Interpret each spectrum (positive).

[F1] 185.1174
(121.101,1.00)[C9H13+ (CH2O2 + H2O lost)] (139.112,0.43)[C9H15O+ (CH2O2 lost)] (167.107,0.28)[C10H15O2+ (H2O lost)] (81.070,0.27)[C6H9+ (C4H8O3 lost)] (123.117,0.26)[C9H15+ (CH2O3 lost)] (185.117,0.23)[C10H17O3+ precursor] (125.060,0.19)[C7H9O2+ (C3H8O lost)] (95.086,0.12)[C7H11+ (C3H6O3 lost)] (149.096,0.08)[C10H13O+ (2 H2O lost)] (97.065,0.08)[C6H9O+ (C4H8O2 lost)] (93.070,0.08)[C7H9+ (C3H8O3 lost)] (153.055,0.06) (107.086,0.05)[C8H11+ (C2H6O3 lost)] (79.054,0.05)[C6H7+ (C4H10O3 lost)] (125.096,0.04) (97.028,0.04) (157.101,0.03) (111.081,0.02) (109.065,0.02) (95.049,0.02) (139.075,0.02) (142.078,0.02) (157.049,0.02) (141.054,0.02) (107.049,0.02) (113.060,0.02) (154.062,0.02) (170.072,0.01)
What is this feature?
Ion formula C10H17O3+; adduct and structure open. Confidence 1.00. RT = 2.5 min

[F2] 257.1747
(111.080,1.00)[C7H11O+ (C7H14O3 lost)] (199.096,0.55)[C10H15O4+ (C4H10 lost)] (95.049,0.26)[C6H7O+ (C8H18O3 lost)] (137.096,0.24)[C9H13O+ (C5H12O3 lost)] (99.044,0.23)[C5H7O2+ (C9H18O2 lost)] (125.096,0.21) (101.060,0.19)[C5H9O2+ (C9H16O2 lost)] (165.091,0.18) (193.122,0.18)[C12H17O2+ (C2H8O2 lost)] (97.065,0.18)[C6H9O+ (C8H16O3 lost)] (119.086,0.17)[C9H11+ (C5H14O4 lost)] (109.065,0.17)[C7H9O+ (C7H16O3 lost)] (153.091,0.16)[C9H13O2+ (C5H12O2 lost)] (239.128,0.15) (95.085,0.15)[C7H11+ (C7H14O4 lost)] (123.081,0.15)[C8H11O+ (C6H14O3 lost)] (135.080,0.15) (221.117,0.13) (93.070,0.13)[C7H9+ (C7H16O4 lost)] (149.096,0.13) (133.102,0.13)[C10H13+ (C4H12O4 lost)] (215.071,0.13) (161.096,0.12)[C11H13O+ (C3H12O3 lost)] (181.123,0.12)[C11H17O2+ (C3H8O2 lost)] (139.075,0.11)[C8H11O2+ (C6H14O2 lost)] (107.086,0.11)[C8H11+ (C6H14O4 lost)] (175.112,0.11)[C12H15O+ (C2H10O3 lost)] (221.154,0.11)[C14H21O2+ (2 H2O lost)]
Annotation?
Ion formula C14H25O4+; adduct and structure open. Confidence 0.94. RT = 2.5 min

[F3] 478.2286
(115.039,1.00)[C5H7O3+] (107.049,0.99)[C7H7O+] (97.028,0.77)[C5H5O2+] (133.049,0.74)[C5H9O4+] (149.060,0.53)[C9H9O2+] (87.044,0.44)[C4H7O2+] (85.029,0.43)[C4H5O2+] (149.096,0.37)[C10H13O+] (203.070,0.20)[C12H11O3+] (173.096,0.18)[C12H13O+] (173.060,0.17)[C11H9O2+] (245.117,0.16)[C15H17O3+] (150.076,0.15)[C5H12NO4+] (215.107,0.13)[C14H15O2+] (191.107,0.13)[C12H15O2+] (145.049,0.13)[C6H9O4+] (131.049,0.12)[C9H7O+] (127.039,0.11)[C6H7O3+] (185.096,0.10)[C13H13O+] (233.117,0.08)[C14H17O3+] (275.127,0.07) (233.080,0.07) (187.075,0.06)[C12H11O2+] (197.096,0.06)[C14H13O+] (277.092,0.06)[C11H17O8+] (119.049,0.05) (295.100,0.05) (215.072,0.05)
What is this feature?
[M+NH4]+ of C21H32O11; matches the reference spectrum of C(CC(C)OC1OC(COC2OCC(O)(CO)C2O)C(O)C(O)C1O)c1ccc(O)cc1. A positional isomer or stereoisomer could give the same spectrum. RT = 2.6 min

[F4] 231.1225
(83.086,1.00)[C6H11+ (C5H8O5 lost)] (175.096,0.51)[C8H15O4+ (C3H4O lost)] (111.080,0.46)[C7H11O+ (C4H8O4 lost)] (231.122,0.36)[C11H19O5+ precursor] (157.086,0.26)[C8H13O3+ (C3H6O2 lost)] (139.075,0.09)[C8H11O2+ (C3H8O3 lost)] (129.091,0.09)[C7H13O2+ (C4H6O3 lost)] (93.070,0.06)[C7H9+ (C4H10O5 lost)] (121.065,0.05)[C8H9O+ (C3H10O4 lost)] (213.112,0.05)[C11H17O4+ (H2O lost)] (95.086,0.05)[C7H11+ (C4H8O5 lost)] (79.054,0.03) (97.065,0.03) (171.117,0.03) (87.081,0.02) (121.101,0.01) (173.096,0.01)
What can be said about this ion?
Ion formula C11H19O5+; adduct and structure open. Confidence 0.99. RT = 2.6 min.
Chance of each structure for C11H18O5 [M+H]+: 8-(oxiran-2-ylmethoxy)-8-oxooctanoic acid, O=C(O)CCCCCCC(=O)OCC1CO1 (0.24) | O=C1CCCCCCC(=O)OC(CO)CO1 (in silico) (0.03) | not listed (0.73)

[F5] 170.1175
(97.101,1.00)[C7H13+ (C2H3NO2 lost)] (170.117,0.92)[C9H16NO2+ precursor] (107.086,0.87)[C8H11+ (CH5NO2 lost)] (125.096,0.83) (83.086,0.58)[C6H11+ (C3H5NO2 lost)] (135.080,0.54) (124.112,0.51)[C8H14N+ (CH2O2 lost)] (79.054,0.40)[C6H7+ (C3H9NO2 lost)] (142.123,0.26)[C8H16NO+ (CO lost)] (93.070,0.26)[C7H9+ (C2H7NO2 lost)] (153.091,0.22)[C9H13O2+ (NH3 lost)] (152.107,0.17)[C9H14NO+ (H2O lost)] (100.112,0.16)[C6H14N+ (C3H2O2 lost)] (86.060,0.15)[C4H8NO+ (C5H8O lost)] (81.070,0.15)[C6H9+ (C3H7NO2 lost)] (152.079,0.14) (109.101,0.12)[C8H13+ (CH3NO2 lost)] (124.084,0.11) (142.058,0.11) (142.094,0.10) (99.044,0.09)[C5H7O2+ (C4H9N lost)] (82.073,0.08) (110.068,0.07) (155.034,0.06) (94.065,0.06)[C6H8N+ (C3H8O2 lost)] (117.069,0.06)[C9H9+ (2 H2O + NH3 lost)] (100.076,0.06)[C5H10NO+ (C4H6O lost)] (96.089,0.06)
What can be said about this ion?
Ion formula C9H16NO2+; adduct and structure open. Confidence 1.00. RT = 2.5 min.
Chance of each structure for C9H17NO3 [M+H-H2O]+: 9-amino-9-oxononanoic acid, NC(=O)CCCCCCCC(=O)O (0.10) | not listed (0.90)

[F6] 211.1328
(153.091,1.00)[C9H13O2+ (C3H6O lost)] (99.044,0.66)[C5H7O2+ (C7H12O lost)] (109.065,0.44)[C7H9O+ (C5H10O2 lost)] (193.086,0.39) (135.080,0.36) (123.080,0.33)[C8H11O+ (C4H8O2 lost)] (193.122,0.32)[C12H17O2+ (H2O lost)] (133.101,0.29)[C10H13+ (C2H6O3 lost)] (93.070,0.23)[C7H9+ (C5H10O3 lost)] (151.112,0.19)[C10H15O+ (C2H4O2 lost)] (175.112,0.18)[C12H15O+ (2 H2O lost)] (95.086,0.18)[C7H11+ (C5H8O3 lost)] (165.091,0.17)[C10H13O2+ (C2H6O lost)] (107.086,0.17)[C8H11+ (C4H8O3 lost)] (95.049,0.17)[C6H7O+ (C6H12O2 lost)] (125.096,0.16) (105.070,0.15)[C8H9+ (C4H10O3 lost)] (141.091,0.13)[C8H13O2+ (C4H6O lost)] (137.096,0.13)[C9H13O+ (C3H6O2 lost)] (119.085,0.12)[C9H11+ (C3H8O3 lost)] (81.070,0.12)[C6H9+ (C6H10O3 lost)] (147.080,0.11)[C10H11O+ (C2H8O2 lost)] (111.080,0.10)[C7H11O+ (C5H8O2 lost)] (211.131,0.10)[C12H19O3+ precursor] (147.117,0.10)[C11H15+ (CH2O2 + H2O lost)] (109.101,0.09)[C8H13+ (C4H6O3 lost)] (86.096,0.09) (151.076,0.08)[C9H11O2+ (C3H8O lost)]
Best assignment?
Ion formula C12H19O3+; adduct and structure open. Confidence 1.00. RT = 2.5 min

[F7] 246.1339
(154.123,1.00)[C9H16NO+ (C2H4O4 lost)] (109.101,0.31)[C8H13+ (C3H7NO5 lost)] (228.159,0.20) (169.086,0.19)[C9H13O3+ (C2H7NO2 lost)] (137.096,0.10)[C9H13O+ (C2H7NO4 lost)] (119.085,0.09)[C9H11+ (C2H9NO5 lost)] (229.143,0.08) (183.101,0.07)[C10H15O3+ (CH5NO2 lost)] (172.133,0.07)[C9H18NO2+ (C2H2O3 lost)] (136.112,0.06) (91.054,0.06)[C7H7+ (C4H13NO5 lost)] (188.079,0.06) (95.086,0.05)[C7H11+ (C4H9NO5 lost)] (93.070,0.04)[C7H9+ (C4H11NO5 lost)] (229.107,0.04)[C11H17O5+ (NH3 lost)] (111.117,0.04) (211.096,0.03) (204.074,0.03) (186.063,0.03) (125.096,0.02) (111.080,0.02) (187.075,0.02) (81.070,0.02) (83.086,0.02) (165.091,0.02) (126.128,0.02) (186.100,0.02) (102.055,0.01)
What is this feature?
Ion formula C11H20NO5+; adduct and structure open. Confidence 0.93. RT = 2.5 min

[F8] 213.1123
(213.112,1.00)[C11H17O4+ precursor] (83.086,0.55)[C6H11+ (C5H6O4 lost)] (175.096,0.29)[C8H15O4+ (C3H2 lost)] (111.080,0.28)[C7H11O+ (C4H6O3 lost)] (157.086,0.24)[C8H13O3+ (C3H4O lost)] (93.070,0.11)[C7H9+ (C4H8O4 lost)] (95.086,0.09)[C7H11+ (C4H6O4 lost)] (121.065,0.08)[C8H9O+ (C3H8O3 lost)] (139.075,0.08)[C8H11O2+ (C3H6O2 lost)] (129.091,0.05)[C7H13O2+ (C4H4O2 lost)] (79.054,0.05)[C6H7+ (C5H10O4 lost)] (195.090,0.03) (97.065,0.03)[C6H9O+ (C5H8O3 lost)] (91.054,0.02) (103.054,0.02) (95.049,0.01) (121.101,0.01) (167.070,0.01) (149.096,0.01) (87.080,0.01) (167.107,0.01) (131.086,0.01) (107.049,0.01)
Identity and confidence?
Ion formula C11H17O4+; adduct and structure open. Confidence 0.99. RT = 2.6 min

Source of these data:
Study organism: Homo sapiens
Acquired on: Q Exactive
Sample: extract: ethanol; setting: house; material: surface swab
Study: Homechem LCMS data
Accession: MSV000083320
